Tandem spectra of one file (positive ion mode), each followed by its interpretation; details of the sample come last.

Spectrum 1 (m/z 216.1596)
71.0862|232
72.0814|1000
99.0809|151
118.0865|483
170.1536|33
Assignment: Ion C11H22NO3+, likely [M+H]+ of C11H21NO3; structure open. Likely class: Carboxylic acids and derivatives. Observed at 177 s.
Fragment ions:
118.0865 C5H12NO2+ (C6H10O lost)
99.0809 C6H11O+
72.0814 C4H10N+
71.0862 C5H11+

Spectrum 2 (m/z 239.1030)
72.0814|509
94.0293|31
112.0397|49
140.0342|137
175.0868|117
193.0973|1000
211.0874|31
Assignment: Ion C11H15N2O4+, likely [M+H]+ of C11H14N2O4; structure open. Likely class: Carboxylic acids and derivatives. Observed at 178 s.
Fragment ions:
193.0973 C10H13N2O2+ (CH2O2 lost)
175.0868 C10H11N2O+ (CH2O2 + H2O lost)
140.0342 C6H6NO3+ (C5H9NO lost)
112.0397 C5H6NO2+
72.0814 C4H10N+
Candidates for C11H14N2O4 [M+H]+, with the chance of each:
CC(C)C(NC(=O)c1cccc(=O)[nH]1)C(=O)O (0.08)
CC(C)C(NC(=O)c1ccc[nH]c1=O)C(=O)O (0.05)
none of these (0.87)

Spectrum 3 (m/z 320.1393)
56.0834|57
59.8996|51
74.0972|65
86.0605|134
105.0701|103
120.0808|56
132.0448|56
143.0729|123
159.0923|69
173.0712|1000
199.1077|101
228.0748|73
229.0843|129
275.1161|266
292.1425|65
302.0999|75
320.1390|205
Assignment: The ion is C19H18N3O2+. Observed at 179 s.
Fragment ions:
320.1390 C19H18N3O2+ precursor
229.0843 C12H11N3O2+•
173.0712 C10H9N2O+
159.0923 C10H11N2+
143.0729 C10H9N+•
132.0448 C8H6NO+
120.0808 C8H10N+
105.0701 C8H9+
86.0605 C4H8NO+

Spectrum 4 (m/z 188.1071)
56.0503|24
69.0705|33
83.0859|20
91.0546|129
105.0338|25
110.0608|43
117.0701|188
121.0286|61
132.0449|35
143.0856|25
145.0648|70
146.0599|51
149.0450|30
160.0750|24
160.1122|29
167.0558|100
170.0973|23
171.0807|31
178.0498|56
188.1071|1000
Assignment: The ion is C12H14NO+. Observed at 179 s.
Fragment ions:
188.1071 C12H14NO+ precursor
171.0807 C12H11O+ (NH3 lost)
170.0973 C12H12N+ (H2O lost)
160.1122 C11H14N+ (CO lost)
146.0599 C9H8NO+ (C3H6 lost)
145.0648 C10H9O+ (C2H5N lost)
143.0856 C11H11+ (CH3NO lost)
132.0449 C8H6NO+ (C4H8 lost)
117.0701 C9H9+ (C3H5NO lost)
110.0608 C6H8NO+ (C6H6 lost)
105.0338 C7H5O+ (C5H9N lost)
91.0546 C7H7+ (C5H7NO lost)
83.0859 C6H11+
69.0705 C5H9+
56.0503 C3H6N+

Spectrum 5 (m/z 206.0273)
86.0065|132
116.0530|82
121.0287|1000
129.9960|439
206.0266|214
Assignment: Ion C10H8NO2S+, likely [M+H]+ of C10H7NO2S; structure open. Likely class: Organooxygen compounds. Observed at 179 s.
Fragment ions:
206.0266 C10H8NO2S+ precursor
129.9960 C4H4NO2S+ (C6H4 lost)
121.0287 C7H5O2+ (C3H3NS lost)
86.0065 C3H4NS+
Candidates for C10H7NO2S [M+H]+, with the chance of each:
(4-hydroxyphenyl)-(1,3-thiazol-2-yl)methanone, O=C(c1ccc(O)cc1)c1nccs1 (0.44)
(2-hydroxyphenyl)-(1,3-thiazol-2-yl)methanone, O=C(c1nccs1)c1ccccc1O (0.32)
none of these (0.24)

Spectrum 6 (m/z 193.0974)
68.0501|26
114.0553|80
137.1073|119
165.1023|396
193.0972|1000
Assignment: The ion is C10H13N2O2+. Possibly an in-source product of scan 2. Observed at 180 s.
Fragment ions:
193.0972 C10H13N2O2+ precursor
165.1023 C9H13N2O+ (CO lost)
137.1073 C8H13N2+ (C2O2 lost)
114.0553 C5H8NO2+ (C5H5N lost)
68.0501 C4H6N+

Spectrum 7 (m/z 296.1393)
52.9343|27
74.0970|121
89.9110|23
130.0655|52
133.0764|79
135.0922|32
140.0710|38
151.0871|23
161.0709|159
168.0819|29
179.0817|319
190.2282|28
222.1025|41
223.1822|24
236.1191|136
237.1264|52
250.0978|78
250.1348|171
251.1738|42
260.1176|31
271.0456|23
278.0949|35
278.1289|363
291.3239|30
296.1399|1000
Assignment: Ion C17H18N3O2+, likely [M+H]+ of C17H17N3O2; structure open. Observed at 182 s.
Fragment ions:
296.1399 C17H18N3O2+ precursor
278.1289 C17H16N3O+ (H2O lost)
250.1348 C16H16N3+ (CH2O2 lost)
250.0978 C15H12N3O+ (C2H6O lost)
237.1264 C15H15N3+•
236.1191 C15H14N3+ (C2H4O2 lost)
222.1025 C14H12N3+ (C3H6O2 lost)
179.0817 C9H11N2O2+
168.0819 C12H10N+
161.0709 C9H9N2O+
151.0871 C8H11N2O+
140.0710 C7H10NO2+
135.0922 C8H11N2+
133.0764 C8H9N2+
130.0655 C9H8N+

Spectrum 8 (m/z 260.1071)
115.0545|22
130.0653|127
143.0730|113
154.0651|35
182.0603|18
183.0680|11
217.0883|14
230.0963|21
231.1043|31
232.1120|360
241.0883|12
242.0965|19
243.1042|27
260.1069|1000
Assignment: Ion C18H14NO+, likely [M+H]+ of C18H13NO; structure open. Observed at 183 s.
Fragment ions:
260.1069 C18H14NO+ precursor
242.0965 C18H12N+ (H2O lost)
232.1120 C17H14N+ (CO lost)
230.0963 C17H12N+ (CH2O lost)
182.0603 C12H8NO+ (C6H6 lost)
154.0651 C11H8N+
143.0730 C10H9N+•
130.0653 C9H8N+
115.0545 C9H7+

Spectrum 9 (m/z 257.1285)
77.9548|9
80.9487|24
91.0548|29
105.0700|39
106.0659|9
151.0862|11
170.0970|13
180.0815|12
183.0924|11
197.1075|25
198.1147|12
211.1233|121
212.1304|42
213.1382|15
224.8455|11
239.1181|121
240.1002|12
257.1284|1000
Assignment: The ion is C15H17N2O2+. Observed at 184 s.
Fragment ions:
257.1284 C15H17N2O2+ precursor
239.1181 C15H15N2O+ (H2O lost)
213.1382 C14H17N2+ (CO2 lost)
212.1304 C14H16N2+•
211.1233 C14H15N2+ (CH2O2 lost)
198.1147 C13H14N2+•
197.1075 C13H13N2+ (C2H4O2 lost)
183.0924 C12H11N2+ (C3H6O2 lost)
180.0815 C13H10N+ (C2H7NO2 lost)
170.0970 C12H12N+ (C3H5NO2 lost)
151.0862 C8H11N2O+
106.0659 C7H8N+
105.0700 C8H9+
91.0548 C7H7+

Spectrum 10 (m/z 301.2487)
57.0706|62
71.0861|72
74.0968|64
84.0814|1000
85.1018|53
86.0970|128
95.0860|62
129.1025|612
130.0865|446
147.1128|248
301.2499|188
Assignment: Level 2: Lys-C10:0 | C16H32N2O3 | [M+H]+ | CCCCCCCCCC(=O)NC(CCCCN)C(=O)O Ambiguous: C10:0 N-Acyl Lysine (CCCCCCCCCC(=O)NCCCCC(N)C(=O)O) fits too. Observed at 189 s.
Fragment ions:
301.2499 C16H33N2O3+ precursor
147.1128 C6H15N2O2+
130.0865 C6H12NO2+
129.1025 C6H13N2O+
95.0860 C7H11+
85.1018 C6H13+
84.0814 C5H10N+
71.0861 C5H11+
57.0706 C4H9+

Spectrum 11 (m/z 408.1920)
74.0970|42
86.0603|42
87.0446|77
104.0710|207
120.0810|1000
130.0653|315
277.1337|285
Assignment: Ion C23H26N3O4+, likely [M+H]+ of C23H25N3O4; structure open. Likely class: Carboxylic acids and derivatives. Observed at 191 s.
Fragment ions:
277.1337 C18H17N2O+
130.0653 C9H8N+
120.0810 C8H10N+
104.0710 C4H10NO2+
87.0446 C4H7O2+
86.0603 C4H8NO+
74.0970 C4H12N+
Candidates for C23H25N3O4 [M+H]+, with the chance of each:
O=C(O)CCCNC(=O)C(Cc1ccccc1)NC(=O)Cc1c[nH]c2ccccc12 (in silico) (0.21)
none of these (0.79)

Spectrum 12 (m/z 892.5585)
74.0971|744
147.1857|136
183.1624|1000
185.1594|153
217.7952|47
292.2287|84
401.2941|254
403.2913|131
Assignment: Unknown. Observed at 191 s.

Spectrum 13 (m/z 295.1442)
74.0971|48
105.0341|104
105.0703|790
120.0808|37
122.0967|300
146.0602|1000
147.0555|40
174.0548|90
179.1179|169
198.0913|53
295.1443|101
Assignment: Ion C18H19N2O2+, likely [M+H]+ of C18H18N2O2; structure open. Likely class: Indoles and derivatives. Observed at 193 s.
Fragment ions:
295.1443 C18H19N2O2+ precursor
198.0913 C13H12NO+ (C5H7NO lost)
179.1179 C10H15N2O+
174.0548 C10H8NO2+
147.0555 C8H7N2O+
146.0602 C9H8NO+
122.0967 C8H12N+
105.0703 C8H9+
105.0341 C7H5O+
74.0971 C4H12N+
Candidates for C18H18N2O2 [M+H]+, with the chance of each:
O=C(Cc1c[nH]c2ccc(O)cc12)NCCc1ccccc1 (in silico) (0.21)
none of these (0.79)

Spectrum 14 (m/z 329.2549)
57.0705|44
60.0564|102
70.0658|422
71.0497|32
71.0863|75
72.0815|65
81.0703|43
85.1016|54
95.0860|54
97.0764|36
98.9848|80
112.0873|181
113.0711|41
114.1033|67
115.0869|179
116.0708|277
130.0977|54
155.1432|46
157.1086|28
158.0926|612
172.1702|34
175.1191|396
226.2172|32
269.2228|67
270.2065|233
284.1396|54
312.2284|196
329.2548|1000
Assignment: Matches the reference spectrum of C10:0 N-Acyl Arginine. Formula C16H32N4O3, ion [M+H]+, structure CCCCCCCCCC(=O)NC(CCCN=C(N)N)C(=O)O. A positional isomer or stereoisomer could give the same spectrum. Observed at 195 s.
Fragment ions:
329.2548 C16H33N4O3+ precursor
312.2284 C16H30N3O3+ (NH3 lost)
270.2065 C15H28NO3+ from *CCCC(NC(=O)CCCCCCCCC)C(=O)O
269.2228 C15H29N2O2+ (CH4N2O lost)
226.2172 C14H28NO+
175.1191 C6H15N4O2+ from *NC(CCCN=C(N)N)C(=O)O
172.1702 C10H22NO+ from *NC(=O)CCCCCCCCC
158.0926 C6H12N3O2+ from *C(CCCN=C(N)N)C(=O)O
157.1086 C6H13N4O+
155.1432 C10H19O+ from *C(=O)CCCCCCCCC
130.0977 C5H12N3O+
116.0708 C5H10NO2+
115.0869 C5H11N2O+
114.1033 C5H12N3+
113.0711 C5H9N2O+
112.0873 C5H10N3+
97.0764 C5H9N2+
95.0860 C7H11+
85.1016 C6H13+ from *CCCCCC
81.0703 C6H9+
72.0815 C4H10N+
71.0863 C5H11+ from *CCCCC
71.0497 C4H7O+
70.0658 C4H8N+
57.0705 C4H9+ from *CCCC

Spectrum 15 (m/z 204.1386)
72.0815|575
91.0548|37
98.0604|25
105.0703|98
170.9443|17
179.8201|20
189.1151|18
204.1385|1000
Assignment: The ion is C13H18NO+. Observed at 195 s.
Fragment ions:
204.1385 C13H18NO+ precursor
105.0703 C8H9+ (C5H9NO lost)
98.0604 C5H8NO+
91.0548 C7H7+
72.0815 C4H10N+
Candidates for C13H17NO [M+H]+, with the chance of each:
3-phenyl-1-(pyrrolidin-1-yl)propan-1-one, O=C(CCc1ccccc1)N1CCCC1 (0.46)
none of these (0.54)

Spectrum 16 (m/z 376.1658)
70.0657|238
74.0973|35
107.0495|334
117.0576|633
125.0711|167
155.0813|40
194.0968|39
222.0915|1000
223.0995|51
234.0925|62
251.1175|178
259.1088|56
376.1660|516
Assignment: Ion C22H22N3O3+, likely [M+H]+ of C22H21N3O3; structure open. Likely class: Carboxylic acids and derivatives. Observed at 196 s.
Fragment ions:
376.1660 C22H22N3O3+ precursor
259.1088 C14H15N2O3+
251.1175 C16H15N2O+
234.0925 C16H12NO+
222.0915 C15H12NO+
155.0813 C7H11N2O2+
125.0711 C6H9N2O+
117.0576 C8H7N+•
107.0495 C7H7O+
70.0657 C4H8N+

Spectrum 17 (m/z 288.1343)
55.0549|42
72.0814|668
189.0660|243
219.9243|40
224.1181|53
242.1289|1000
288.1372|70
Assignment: The ion is C15H18N3O3+. Likely class: Carboxylic acids and derivatives. Observed at 196 s.
Fragment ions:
288.1372 C15H18N3O3+ precursor
242.1289 C14H16N3O+ (CH2O2 lost)
224.1181 C14H14N3+ (CH2O2 + H2O lost)
189.0660 C10H9N2O2+ (C5H9NO lost)
72.0814 C4H10N+
55.0549 C4H7+

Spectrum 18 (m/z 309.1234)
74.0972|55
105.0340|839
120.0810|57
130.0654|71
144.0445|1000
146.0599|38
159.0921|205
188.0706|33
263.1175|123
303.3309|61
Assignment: Ion C18H17N2O3+, likely [M+H]+ of C18H16N2O3; structure open. Observed at 196 s.
Fragment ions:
263.1175 C17H15N2O+ (CH2O2 lost)
159.0921 C10H11N2+
144.0445 C9H6NO+
130.0654 C9H8N+
120.0810 C8H10N+
105.0340 C7H5O+
Candidates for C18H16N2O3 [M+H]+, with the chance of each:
N-Benzoyl-L-Tryptophan, O=C(NC(Cc1c[nH]c2ccccc12)C(=O)O)c1ccccc1 (0.10)
2-(1H-indole-2-carbonylamino)-3-phenylpropanoic acid, O=C(NC(Cc1ccccc1)C(=O)O)c1cc2ccccc2[nH]1 (0.05)
none of these (0.85)

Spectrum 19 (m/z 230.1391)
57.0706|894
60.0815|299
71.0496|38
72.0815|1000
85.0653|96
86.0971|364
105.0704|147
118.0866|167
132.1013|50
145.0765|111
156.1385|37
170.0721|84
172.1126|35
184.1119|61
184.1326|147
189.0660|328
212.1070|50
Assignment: Ion C11H20NO4+, likely [M+H]+ of C11H19NO4; structure open. Likely class: Carboxylic acids and derivatives. Observed at 199 s.
Fragment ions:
184.1326 C10H18NO2+ (CH2O2 lost)
132.1013 C6H14NO2+ (C5H6O2 lost)
118.0866 C5H12NO2+
105.0704 C8H9+
86.0971 C5H12N+
85.0653 C5H9O+
72.0815 C4H10N+
60.0815 C3H10N+
57.0706 C4H9+
Candidates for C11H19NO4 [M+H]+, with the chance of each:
CCC(C)C(=O)C(=O)NC(C(=O)O)C(C)C (in silico) (0.13)
3-methyl-2-[(4-methyl-2-oxopentanoyl)amino]butanoic acid, CC(C)CC(=O)C(=O)NC(C(=O)O)C(C)C (in silico) (0.06)
none of these (0.81)

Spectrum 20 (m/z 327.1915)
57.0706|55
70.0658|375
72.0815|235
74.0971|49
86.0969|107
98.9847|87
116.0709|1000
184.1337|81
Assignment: Ion C16H27N2O5+, likely [M+H]+ of C16H26N2O5; structure open. Likely class: Carboxylic acids and derivatives. Observed at 200 s.
Fragment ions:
184.1337 C10H18NO2+
116.0709 C5H10NO2+
86.0969 C5H12N+
74.0971 C4H12N+
72.0815 C4H10N+
70.0658 C4H8N+
57.0706 C4H9+
Candidates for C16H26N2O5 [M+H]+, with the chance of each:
CC(C)CC(=O)C(=O)NC(C(=O)N1CCCC1C(=O)O)C(C)C (in silico) (0.07)
CCC(C)C(=O)C(=O)NC(C(=O)N1CCCC1C(=O)O)C(C)C (in silico) (0.05)
none of these (0.88)

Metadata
Organism or sample type: Bacillus subtilis
Treatment: sulfamethoxazole
Title: ChemProp2-Xenobiotic Metabolism
